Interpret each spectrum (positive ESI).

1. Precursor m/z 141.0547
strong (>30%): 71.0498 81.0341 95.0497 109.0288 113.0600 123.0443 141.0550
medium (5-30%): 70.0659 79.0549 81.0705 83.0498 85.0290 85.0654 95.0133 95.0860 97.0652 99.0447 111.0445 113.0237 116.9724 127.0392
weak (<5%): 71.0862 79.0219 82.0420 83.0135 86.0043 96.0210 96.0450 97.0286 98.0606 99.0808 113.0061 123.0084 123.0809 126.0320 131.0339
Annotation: The ion is C7H9O3+. Estimated probability 1.00. Eluted at 237 s.
Peak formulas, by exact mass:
71.0498: C4H7O+ (loss of C3H2O2)
79.0549: C6H7+ (loss of CH2O3)
81.0341: C5H5O+ (loss of C2H4O2)
83.0498: C5H7O+ (loss of C2H2O2)
85.0290: C4H5O2+ (loss of C3H4O)
85.0654: C5H9O+ (loss of C2O2)
95.0133: C5H3O2+ (loss of C2H6O)
95.0497: C6H7O+ (loss of CH2O2)
97.0286: C5H5O2+ (loss of C2H4O)
97.0652: C6H9O+ (loss of CO2)
99.0447: C5H7O2+ (loss of C2H2O)
109.0288: C6H5O2+ (loss of CH4O)
111.0445: C6H7O2+ (loss of CH2O)
113.0237: C5H5O3+ (loss of C2H4)
113.0600: C6H9O2+ (loss of CO)
123.0443: C7H7O2+ (loss of H2O)
127.0392: C6H7O3+ (loss of CH2)
141.0550: C7H9O3+ (precursor)

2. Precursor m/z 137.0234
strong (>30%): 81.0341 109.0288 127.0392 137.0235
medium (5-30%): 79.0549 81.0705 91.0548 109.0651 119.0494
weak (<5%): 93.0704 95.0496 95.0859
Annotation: The ion is C7H5O3+. Estimated probability 1.00. Eluted at 242 s.
Peak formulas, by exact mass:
81.0341: C5H5O+ (loss of C2O2)
109.0288: C6H5O2+ (loss of CO)
137.0235: C7H5O3+ (precursor)

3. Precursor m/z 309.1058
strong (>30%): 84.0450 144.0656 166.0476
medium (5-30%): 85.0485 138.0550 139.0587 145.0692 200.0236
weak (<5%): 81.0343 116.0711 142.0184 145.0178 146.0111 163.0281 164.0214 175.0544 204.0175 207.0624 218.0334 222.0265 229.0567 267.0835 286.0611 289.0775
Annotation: The ion is C12H18N2NaO6+. This ion alone may not settle the call. Estimated probability 0.91. Eluted at 247 s.
Peak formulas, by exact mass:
84.0450: C4H6NO+
116.0711: C5H10NO2+ (loss of C7H8NNaO4)
138.0550: C7H8NO2+ (loss of C5H10NNaO4)
144.0656: C6H10NO3+ (loss of C6H8NNaO3)
166.0476: C6H9NNaO3+ (loss of C6H9NO3)

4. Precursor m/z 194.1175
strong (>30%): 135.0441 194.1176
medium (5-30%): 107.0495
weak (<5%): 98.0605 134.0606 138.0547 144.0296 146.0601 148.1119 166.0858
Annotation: The ion is C11H16NO2+. Estimated probability 0.99. Eluted at 255 s.
Peak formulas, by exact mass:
107.0495: C7H7O+ (loss of C4H9NO)
135.0441: C8H7O2+ (loss of C3H9N)
194.1176: C11H16NO2+ (precursor)

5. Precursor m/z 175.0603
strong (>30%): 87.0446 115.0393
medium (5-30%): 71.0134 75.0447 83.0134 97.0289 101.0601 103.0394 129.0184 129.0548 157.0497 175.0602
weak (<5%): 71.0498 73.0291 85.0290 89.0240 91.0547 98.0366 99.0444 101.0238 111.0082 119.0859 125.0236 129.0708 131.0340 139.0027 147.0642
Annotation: The ion is C7H11O5+. Estimated probability 1.00. Eluted at 256 s.
Peak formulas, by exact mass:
71.0134: C3H3O2+ (loss of C4H8O3)
71.0498: C4H7O+ (loss of C3H4O4)
73.0291: C3H5O2+ (loss of C4H6O3)
75.0447: C3H7O2+ (loss of C4H4O3)
83.0134: C4H3O2+ (loss of C3H8O3)
87.0446: C4H7O2+ (loss of C3H4O3)
97.0289: C5H5O2+ (loss of C2H6O3)
101.0601: C5H9O2+ (loss of C2H2O3)
103.0394: C4H7O3+ (loss of C3H4O2)
111.0082: C5H3O3+ (loss of C2H8O2)
115.0393: C5H7O3+ (loss of C2H4O2)
129.0184: C5H5O4+ (loss of C2H6O)
129.0548: C6H9O3+ (loss of CH2O2)
157.0497: C7H9O4+ (loss of H2O)
175.0602: C7H11O5+ (precursor)

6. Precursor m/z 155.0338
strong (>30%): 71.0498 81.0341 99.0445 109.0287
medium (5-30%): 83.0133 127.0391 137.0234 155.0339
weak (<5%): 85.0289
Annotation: Putatively patulin (C7H6O4, [M+H]+): C1(O)OCC=C2OC(=O)C=C21. Class: Organoheterocyclic compounds > Pyrans. Eluted at 257 s.
Peak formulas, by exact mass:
71.0498: C4H7O+ (loss of C3O3)
81.0341: C5H5O+ (loss of C2H2O3)
83.0133: C4H3O2+ (loss of C3H4O2)
85.0289: C4H5O2+ (loss of C3H2O2)
99.0445: C5H7O2+ (loss of C2O2)
109.0287: C6H5O2+ (loss of CH2O2)
127.0391: C6H7O3+ (loss of CO)
137.0234: C7H5O3+ (loss of H2O)
155.0339: C7H7O4+ (precursor)

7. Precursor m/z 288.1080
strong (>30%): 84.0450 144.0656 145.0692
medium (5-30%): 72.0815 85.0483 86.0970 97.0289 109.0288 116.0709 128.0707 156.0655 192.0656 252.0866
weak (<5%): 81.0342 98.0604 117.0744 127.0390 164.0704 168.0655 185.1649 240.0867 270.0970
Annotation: The ion is C12H18NO7+. Estimated probability 0.96. Eluted at 260 s.
Peak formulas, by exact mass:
72.0815: C4H10N+
84.0450: C4H6NO+
86.0970: C5H12N+
97.0289: C5H5O2+ (loss of C7H13NO5)
109.0288: C6H5O2+ (loss of C6H13NO5)
116.0709: C5H10NO2+ (loss of C7H8O5)
128.0707: C6H10NO2+ (loss of C6H8O5)
144.0656: C6H10NO3+ (loss of C6H8O4)
156.0655: C7H10NO3+ (loss of C5H8O4)
164.0704: C9H10NO2+ (loss of C3H8O5)
192.0656: C10H10NO3+ (loss of C2H8O4)
252.0866: C12H14NO5+ (loss of 2 H2O)
270.0970: C12H16NO6+ (loss of H2O)

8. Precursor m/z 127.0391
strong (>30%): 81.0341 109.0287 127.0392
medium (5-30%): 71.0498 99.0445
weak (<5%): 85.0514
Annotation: The ion is C6H7O3+. Estimated probability 1.00. Eluted at 261 s.
Peak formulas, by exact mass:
71.0498: C4H7O+ (loss of C2O2)
81.0341: C5H5O+ (loss of CH2O2)
99.0445: C5H7O2+ (loss of CO)
109.0287: C6H5O2+ (loss of H2O)
127.0392: C6H7O3+ (precursor)

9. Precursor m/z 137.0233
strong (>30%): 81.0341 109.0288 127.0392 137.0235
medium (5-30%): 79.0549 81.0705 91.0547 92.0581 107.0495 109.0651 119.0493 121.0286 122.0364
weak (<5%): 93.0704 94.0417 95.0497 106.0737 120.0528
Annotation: The ion is C7H5O3+. Estimated probability 1.00. Eluted at 266 s.
Peak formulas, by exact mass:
81.0341: C5H5O+ (loss of C2O2)
109.0288: C6H5O2+ (loss of CO)
137.0235: C7H5O3+ (precursor)

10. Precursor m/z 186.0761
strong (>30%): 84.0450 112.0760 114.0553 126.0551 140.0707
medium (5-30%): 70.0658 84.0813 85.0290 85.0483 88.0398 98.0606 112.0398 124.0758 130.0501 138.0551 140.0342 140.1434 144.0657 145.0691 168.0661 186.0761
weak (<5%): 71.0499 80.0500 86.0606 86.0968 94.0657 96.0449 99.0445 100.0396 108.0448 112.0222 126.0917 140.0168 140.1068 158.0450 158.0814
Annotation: The ion is C8H12NO4+. Estimated probability 1.00. Eluted at 272 s.
Peak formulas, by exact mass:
70.0658: C4H8N+ (loss of C4H4O4)
84.0450: C4H6NO+ (loss of C4H6O3)
84.0813: C5H10N+ (loss of C3H2O4)
85.0290: C4H5O2+ (loss of C4H7NO2)
88.0398: C3H6NO2+ (loss of C5H6O2)
98.0606: C5H8NO+ (loss of C3H4O3)
112.0398: C5H6NO2+ (loss of C3H6O2)
112.0760: C6H10NO+ (loss of C2H2O3)
114.0553: C5H8NO2+ (loss of C3H4O2)
124.0758: C7H10NO+ (loss of CH2O3)
126.0551: C6H8NO2+ (loss of C2H4O2)
130.0501: C5H8NO3+ (loss of C3H4O)
138.0551: C7H8NO2+ (loss of CH4O2)
140.0342: C6H6NO3+ (loss of C2H6O)
140.0707: C7H10NO2+ (loss of CH2O2)
144.0657: C6H10NO3+ (loss of C2H2O)
168.0661: C8H10NO3+ (loss of H2O)
186.0761: C8H12NO4+ (precursor)

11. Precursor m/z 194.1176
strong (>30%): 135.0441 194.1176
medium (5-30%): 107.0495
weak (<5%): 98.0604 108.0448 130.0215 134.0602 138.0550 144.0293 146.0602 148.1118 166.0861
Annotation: The ion is C11H16NO2+. Estimated probability 0.99. Eluted at 279 s.
Peak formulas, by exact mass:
107.0495: C7H7O+ (loss of C4H9NO)
134.0602: C8H8NO+ (loss of C3H8O)
135.0441: C8H7O2+ (loss of C3H9N)
194.1176: C11H16NO2+ (precursor)

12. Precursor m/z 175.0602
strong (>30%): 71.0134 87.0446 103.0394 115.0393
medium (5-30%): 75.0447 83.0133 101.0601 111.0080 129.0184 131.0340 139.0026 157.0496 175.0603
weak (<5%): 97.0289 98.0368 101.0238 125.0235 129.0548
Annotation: The ion is C7H11O5+. Estimated probability 1.00. Eluted at 280 s.
Peak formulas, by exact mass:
71.0134: C3H3O2+ (loss of C4H8O3)
75.0447: C3H7O2+ (loss of C4H4O3)
83.0133: C4H3O2+ (loss of C3H8O3)
87.0446: C4H7O2+ (loss of C3H4O3)
101.0601: C5H9O2+ (loss of C2H2O3)
103.0394: C4H7O3+ (loss of C3H4O2)
111.0080: C5H3O3+ (loss of C2H8O2)
115.0393: C5H7O3+ (loss of C2H4O2)
129.0184: C5H5O4+ (loss of C2H6O)
129.0548: C6H9O3+ (loss of CH2O2)
131.0340: C5H7O4+ (loss of C2H4O)
157.0496: C7H9O4+ (loss of H2O)
175.0603: C7H11O5+ (precursor)

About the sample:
Species named by the depositors: Streptomyces
Instrument: Q Exactive
Genotype: wild type
Extract: methanol
Title: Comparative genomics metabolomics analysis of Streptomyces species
